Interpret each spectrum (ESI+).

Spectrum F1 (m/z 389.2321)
large [25-100%]	132.0436, 150.0548, 163.0386 [C9H7O3+], 181.0495 [C9H9O4+], 376.2609
small [0-25%]	106.0648, 164.0425, 191.1768, 353.2115 [C23H29O3+ (2 H2O lost)], 371.2205 [C23H31O4+ (H2O lost)]
Best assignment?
Ion C23H33O5+, likely [M+H]+ of C23H32O5; structure open. Eluted at 265 s.
Ranked candidates for C23H32O5 [M+H]+: Mer-NF5003E, CC1CCC2C(C)(C)C(O)CCC2(C)C12Cc1c(O)cc(CO)c(C=O)c1O2 (10%); Myrothecisin D, CC1CCC2C(=CCC(O)C2(C)C)C1(C)Cc1c(O)cc(CO)c(C=O)c1O (9%); CC1CCC2C(C)(C)C(O)CCC2(C)C12Cc1c(cc(CO)c(C=O)c1O)O2 (9%); something else (72%)

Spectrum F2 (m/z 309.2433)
large [25-100%]	81.0700 [C6H9+], 91.0547 [C7H7+], 93.0700 [C7H9+], 105.0705 [C8H9+], 107.0841 [C8H11+], 119.0851 [C9H11+ (C10H22O3 lost)], 131.0863 [C10H11+ (C9H22O3 lost)], 133.1012 [C10H13+ (C9H20O3 lost)], 147.0792 [C10H11O+ (C9H22O2 lost)], 147.1166 [C11H15+ (C8H18O3 lost)]
What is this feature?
Ion formula C19H33O3+; adduct and structure open. Eluted at 287 s.

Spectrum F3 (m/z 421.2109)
large [25-100%]	150.0549 [C8H8NO2+], 421.2109 [C23H30N2NaO4+ precursor]
small [0-25%]	106.0652 [C7H8N+], 123.0804, 151.0582, 152.0605, 153.0540 [C8H9O3+], 223.0939 [C10H16NaO4+ (C13H14N2 lost)], 419.2500, 419.3152
What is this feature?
Ion C23H30N2NaO4+, likely [M+Na]+ of C23H30N2O4; structure open. Likely class: Benzene and substituted derivatives. Another ion of the same compound would help confirm this. Eluted at 323 s.

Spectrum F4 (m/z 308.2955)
large [25-100%]	72.0447 [C3H6NO+], 95.0849 [C7H11+], 114.0899 [C6H12NO+ (C14H26 lost)], 128.1066 [C7H14NO+ (C13H24 lost)], 142.1203, 308.2951 [C20H38NO+ precursor]
small [0-25%]	79.0542 [C6H7+], 109.1004 [C8H13+ (C12H25NO lost)], 156.1361, 170.1561
What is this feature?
Ion formula C20H38NO+; adduct and structure open. Eluted at 372 s.

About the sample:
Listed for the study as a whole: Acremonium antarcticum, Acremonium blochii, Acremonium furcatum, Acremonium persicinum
Acquired on: impact HD
Preparation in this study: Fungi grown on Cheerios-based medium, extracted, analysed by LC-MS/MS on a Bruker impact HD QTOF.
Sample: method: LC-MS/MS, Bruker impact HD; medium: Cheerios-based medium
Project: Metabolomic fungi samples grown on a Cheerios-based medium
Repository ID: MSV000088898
